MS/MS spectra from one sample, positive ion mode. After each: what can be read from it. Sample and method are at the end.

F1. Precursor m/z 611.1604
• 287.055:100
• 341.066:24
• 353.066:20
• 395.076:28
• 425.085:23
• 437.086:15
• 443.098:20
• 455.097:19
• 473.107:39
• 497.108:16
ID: The ion is C27H31O16+. Retention time: 1.9 min.
Peak assignments: 497.108 C25H21O11+; 473.107 C23H21O11+; 443.098 C22H19O10+; 353.066 C19H13O7+; 341.066 C18H13O7+; 287.055 C15H11O6+

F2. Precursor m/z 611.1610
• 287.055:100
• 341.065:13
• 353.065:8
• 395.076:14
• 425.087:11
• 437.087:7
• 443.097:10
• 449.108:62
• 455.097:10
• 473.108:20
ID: The ion is C27H31O16+. Retention time: 3.6 min.
Peak assignments: 473.108 C23H21O11+; 449.108 C21H21O11+; 443.097 C22H19O10+; 353.065 C19H13O7+; 341.065 C18H13O7+; 287.055 C15H11O6+

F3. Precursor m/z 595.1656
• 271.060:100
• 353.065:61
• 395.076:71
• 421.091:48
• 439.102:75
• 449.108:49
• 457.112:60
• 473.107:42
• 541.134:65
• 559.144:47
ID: The ion is C27H31O15+. Retention time: 3.9 min.
Peak assignments: 559.144 C27H27O13+ loss of 2 H2O; 541.134 C27H25O12+ loss of 3 H2O; 473.107 C23H21O11+; 457.112 C23H21O10+; 449.108 C21H21O11+; 353.065 C19H13O7+; 271.060 C15H11O5+

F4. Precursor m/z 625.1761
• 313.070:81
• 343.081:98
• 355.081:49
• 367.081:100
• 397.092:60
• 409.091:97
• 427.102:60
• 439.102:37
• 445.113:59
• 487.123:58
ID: The ion is C28H33O16+. Retention time: 3.9 min.
Peak assignments: 487.123 C24H23O11+; 445.113 C22H21O10+; 427.102 C22H19O9+; 397.092 C21H17O8+; 367.081 C20H15O7+; 355.081 C19H15O7+; 343.081 C18H15O7+; 313.070 C17H13O6+

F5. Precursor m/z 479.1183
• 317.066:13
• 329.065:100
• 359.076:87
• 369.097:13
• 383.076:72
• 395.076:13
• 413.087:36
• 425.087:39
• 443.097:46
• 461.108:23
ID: The ion is C22H23O12+. Likely class: Flavonoids. Retention time: 4.1 min.
Peak assignments: 461.108 C22H21O11+ loss of H2O; 443.097 C22H19O10+ loss of 2 H2O; 425.087 C22H17O9+ loss of 3 H2O; 413.087 C21H17O9+ loss of CH6O3; 395.076 C21H15O8+ loss of CH8O4; 383.076 C20H15O8+ loss of C2H8O4; 369.097 C20H17O7+; 359.076 C18H15O8+; 329.065 C17H13O7+; 317.066 C16H13O7+

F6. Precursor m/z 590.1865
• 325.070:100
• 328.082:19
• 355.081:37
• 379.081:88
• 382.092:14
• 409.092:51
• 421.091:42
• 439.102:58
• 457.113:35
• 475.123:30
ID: No annotation. Retention time: 4.2 min.

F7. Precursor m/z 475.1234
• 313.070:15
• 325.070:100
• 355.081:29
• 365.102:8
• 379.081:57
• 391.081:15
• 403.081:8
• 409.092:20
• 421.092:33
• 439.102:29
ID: The ion is C23H23O11+. Retention time: 4.2 min.
Peak assignments: 439.102 C23H19O9+ loss of 2 H2O; 421.092 C23H17O8+ loss of 3 H2O; 409.092 C22H17O8+ loss of CH6O3; 403.081 C23H15O7+ loss of H8O4; 391.081 C22H15O7+ loss of CH8O4; 379.081 C21H15O7+ loss of C2H8O4; 365.102 C21H17O6+; 355.081 C19H15O7+; 325.070 C18H13O6+; 313.070 C17H13O6+

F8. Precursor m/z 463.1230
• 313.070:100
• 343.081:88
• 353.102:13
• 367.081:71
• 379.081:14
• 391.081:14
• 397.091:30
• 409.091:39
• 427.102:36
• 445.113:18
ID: The ion is C22H23O11+. Likely class: Flavonoids. May be an in-source fragment. Retention time: 4.4 min.
Peak assignments: 445.113 C22H21O10+ loss of H2O; 427.102 C22H19O9+ loss of 2 H2O; 409.091 C22H17O8+ loss of 3 H2O; 397.091 C21H17O8+ loss of CH6O3; 391.081 C22H15O7+ loss of H8O4; 379.081 C21H15O7+ loss of CH8O4; 367.081 C20H15O7+ loss of C2H8O4; 353.102 C20H17O6+; 343.081 C18H15O7+; 313.070 C17H13O6+

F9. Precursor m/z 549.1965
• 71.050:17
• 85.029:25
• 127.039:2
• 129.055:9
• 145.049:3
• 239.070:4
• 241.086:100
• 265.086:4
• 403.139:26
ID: Ion C27H33O12+, likely [M+H]+ of C27H32O12; structure open. Retention time: 4.7 min.
Peak assignments: 403.139 C21H23O8+; 241.086 C15H13O3+; 239.070 C15H11O3+; 129.055 C6H9O3+; 85.029 C4H5O2+; 71.050 C4H7O+

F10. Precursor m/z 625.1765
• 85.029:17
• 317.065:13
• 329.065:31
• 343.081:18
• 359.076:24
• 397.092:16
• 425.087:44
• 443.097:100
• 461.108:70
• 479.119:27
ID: The ion is C28H33O16+. Retention time: 4.7 min.
Peak assignments: 479.119 C22H23O12+; 461.108 C22H21O11+; 443.097 C22H19O10+; 397.092 C21H17O8+; 359.076 C18H15O8+; 343.081 C18H15O7+; 329.065 C17H13O7+; 317.065 C16H13O7+; 85.029 C4H5O2+

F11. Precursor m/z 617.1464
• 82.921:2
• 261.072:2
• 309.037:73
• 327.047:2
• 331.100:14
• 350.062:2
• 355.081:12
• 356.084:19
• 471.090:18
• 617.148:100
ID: Ion C27H30NaO15+, likely [M+Na]+ of C27H30O15; structure open. Retention time: 4.8 min.
Peak assignments: 617.148 precursor; 471.090 C21H20NaO11+; 355.081 C19H15O7+; 331.100 C12H20NaO9+; 309.037 C15H10NaO6+
Ranked candidates for C27H30O15 [M+Na]+: Kaempferol-7-O-neohesperidoside, CC1OC(OC2C(Oc3cc(O)c4c(=O)c(O)c(-c5ccc(O)cc5)oc4c3)OC(CO)C(O)C2O)C(O)C(O)C1O: 0.10; something else: 0.90

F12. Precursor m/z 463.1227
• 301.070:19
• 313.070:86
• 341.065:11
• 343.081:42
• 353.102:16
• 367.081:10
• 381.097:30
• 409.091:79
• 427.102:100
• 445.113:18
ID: The ion is C22H23O11+. Retention time: 5.2 min.
Peak assignments: 445.113 C22H21O10+ loss of H2O; 427.102 C22H19O9+ loss of 2 H2O; 409.091 C22H17O8+ loss of 3 H2O; 381.097 C21H17O7+ loss of CH6O4; 367.081 C20H15O7+ loss of C2H8O4; 353.102 C20H17O6+; 343.081 C18H15O7+; 341.065 C18H13O7+; 313.070 C17H13O6+; 301.070 C16H13O6+

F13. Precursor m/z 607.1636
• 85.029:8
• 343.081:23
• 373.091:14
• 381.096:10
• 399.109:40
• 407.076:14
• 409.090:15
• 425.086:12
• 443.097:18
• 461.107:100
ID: Ion C28H31O15+, likely [M+H]+ of C28H30O15; structure open. Likely class: Flavonoids. Retention time: 5.2 min.
Peak assignments: 461.107 C22H21O11+; 443.097 C22H19O10+; 425.086 C22H17O9+; 409.090 C22H17O8+; 399.109 C21H19O8+; 381.096 C21H17O7+; 373.091 C19H17O8+; 343.081 C18H15O7+; 85.029 C4H5O2+

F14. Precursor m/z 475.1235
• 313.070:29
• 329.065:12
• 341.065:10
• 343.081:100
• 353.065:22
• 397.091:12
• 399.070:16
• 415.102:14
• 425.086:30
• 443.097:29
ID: The ion is C23H23O11+. Retention time: 5.6 min.
Peak assignments: 443.097 C22H19O10+ loss of CH4O; 425.086 C22H17O9+ loss of CH6O2; 415.102 C21H19O9+ loss of C2H4O2; 399.070 C20H15O9+ loss of C3H8O2; 397.091 C21H17O8+ loss of C2H6O3; 353.065 C19H13O7+; 343.081 C18H15O7+; 341.065 C18H13O7+; 329.065 C17H13O7+; 313.070 C17H13O6+

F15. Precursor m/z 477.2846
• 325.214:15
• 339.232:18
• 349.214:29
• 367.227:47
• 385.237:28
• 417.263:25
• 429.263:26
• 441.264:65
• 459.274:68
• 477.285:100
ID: The ion is C27H41O7+. Retention time: 6.4 min.
Peak assignments: 477.285 precursor; 459.274 C27H39O6+ loss of H2O; 441.264 C27H37O5+ loss of 2 H2O; 429.263 C26H37O5+ loss of CH4O2; 417.263 C25H37O5+ loss of C2H4O2; 385.237 C24H33O4+ loss of C3H8O3; 367.227 C24H31O3+; 339.232 C23H31O2+

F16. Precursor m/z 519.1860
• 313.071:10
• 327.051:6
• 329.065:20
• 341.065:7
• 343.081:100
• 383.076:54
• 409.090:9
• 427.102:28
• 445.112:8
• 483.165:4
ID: Ion C26H31O11+, likely [M+H]+ of C26H30O11; structure open. Retention time: 6.5 min.
Peak assignments: 445.112 C22H21O10+ loss of C4H10O; 343.081 C18H15O7+; 341.065 C18H13O7+; 329.065 C17H13O7+; 327.051 C17H11O7+; 313.071 C17H13O6+

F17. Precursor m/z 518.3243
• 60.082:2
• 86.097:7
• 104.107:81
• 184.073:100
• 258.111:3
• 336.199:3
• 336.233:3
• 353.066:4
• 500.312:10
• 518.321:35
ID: Lipid: LPC 18:3 (C26H48NO7P, [M+H]+). Double-bond position and branching are not determined. Retention time: 6.9 min.
Peak assignments: 518.321 precursor; 500.312 C26H47NO6P+ loss of H2O; 184.073 C5H15NO4P+; 104.107 C5H14NO+; 86.097 C5H12N+

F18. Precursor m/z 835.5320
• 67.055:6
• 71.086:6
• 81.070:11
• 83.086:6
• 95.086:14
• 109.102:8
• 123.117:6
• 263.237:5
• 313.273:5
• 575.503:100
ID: Ion C43H80O13P+, likely [M+H]+ of C43H79O13P; structure open. Likely class: Glycerophospholipids. Retention time: 7.7 min.
Peak assignments: 575.503 C37H67O4+; 313.273 C19H37O3+; 263.237 C18H31O+; 123.117 C9H15+; 109.102 C8H13+; 95.086 C7H11+; 83.086 C6H11+; 81.070 C6H9+; 71.086 C5H11+; 67.055 C5H7+

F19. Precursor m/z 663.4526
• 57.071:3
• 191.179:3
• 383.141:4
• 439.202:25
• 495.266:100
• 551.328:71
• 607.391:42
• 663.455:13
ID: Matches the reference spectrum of Tris(2,4-di-tert-butylphenyl)phosphate. Formula C42H63O4P, ion [M+H]+, structure CC(C)(C)c1ccc(OP(=O)(Oc2ccc(C(C)(C)C)cc2C(C)(C)C)Oc2ccc(C(C)(C)C)cc2C(C)(C)C)c(C(C)(C)C)c1. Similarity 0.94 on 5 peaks. Retention time: 7.9 min.
Peak assignments: 663.455 precursor; 607.391 C38H56O4P+ loss of C4H8; 551.328 C34H48O4P+; 495.266 C30H40O4P+; 439.202 C26H32O4P+; 383.141 C22H24O4P+

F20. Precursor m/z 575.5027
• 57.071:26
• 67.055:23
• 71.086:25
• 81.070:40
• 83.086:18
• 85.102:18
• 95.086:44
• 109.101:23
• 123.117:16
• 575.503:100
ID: Ion C37H67O4+, likely [M+H-H2O]+ of C37H68O5; structure open. Likely class: Glycerolipids. Retention time: 8.2 min.
Peak assignments: 575.503 precursor; 123.117 C9H15+; 109.101 C8H13+; 95.086 C7H11+; 85.102 C6H13+; 83.086 C6H11+; 81.070 C6H9+; 71.086 C5H11+; 67.055 C5H7+; 57.071 C4H9+

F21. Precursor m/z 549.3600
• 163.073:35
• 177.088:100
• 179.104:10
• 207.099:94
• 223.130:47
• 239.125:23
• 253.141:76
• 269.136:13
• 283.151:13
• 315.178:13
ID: Unassigned. Retention time: 8.3 min.

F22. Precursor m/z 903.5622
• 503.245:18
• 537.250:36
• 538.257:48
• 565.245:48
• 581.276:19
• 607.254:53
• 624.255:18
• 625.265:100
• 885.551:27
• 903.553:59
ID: No confident match or formula. Retention time: 8.4 min.

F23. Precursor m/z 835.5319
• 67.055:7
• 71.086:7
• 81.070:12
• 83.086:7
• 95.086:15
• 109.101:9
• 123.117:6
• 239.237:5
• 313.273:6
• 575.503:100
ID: Ion C43H80O13P+, likely [M+H]+ of C43H79O13P; structure open. Retention time: 8.4 min.
Peak assignments: 575.503 C37H67O4+; 313.273 C19H37O3+; 239.237 C16H31O+; 123.117 C9H15+; 109.101 C8H13+; 95.086 C7H11+; 83.086 C6H11+; 81.070 C6H9+; 71.086 C5H11+; 67.055 C5H7+

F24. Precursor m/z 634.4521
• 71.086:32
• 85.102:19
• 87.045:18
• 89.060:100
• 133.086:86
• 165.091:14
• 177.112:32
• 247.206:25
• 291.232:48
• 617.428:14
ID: Nonoxynol-9, C33H60O10, [M+NH4]+, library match (level 2). SMILES CCCCCCCCCc1ccc(OCCOCCOCCOCCOCCOCCOCCOCCOCCO)cc1. Retention time: 8.5 min.
Peak assignments: 617.428 C33H61O10+ loss of NH3; 291.232 C19H31O2+; 247.206 C17H27O+; 177.112 C8H17O4+; 165.091 C10H13O2+; 133.086 C6H13O3+; 89.060 C4H9O2+; 87.045 C4H7O2+; 85.102 C6H13+; 71.086 C5H11+

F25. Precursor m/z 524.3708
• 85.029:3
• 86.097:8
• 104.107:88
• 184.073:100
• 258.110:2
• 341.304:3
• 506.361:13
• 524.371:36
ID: lysophosphatidylcholine; LPC 18:0; C26H54NO7P; [M+H]+. Retention time: 8.5 min.
Peak assignments: 524.371 precursor; 506.361 C26H53NO6P+ loss of H2O; 184.073 C5H15NO4P+; 104.107 C5H14NO+; 86.097 C5H12N+

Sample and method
Organism: Senna hebecarpa
Acquired on: Orbitrap Fusion
Setting: botanical garden, adult live plants
Data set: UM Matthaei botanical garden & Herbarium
Tags: Plant peptides
Repository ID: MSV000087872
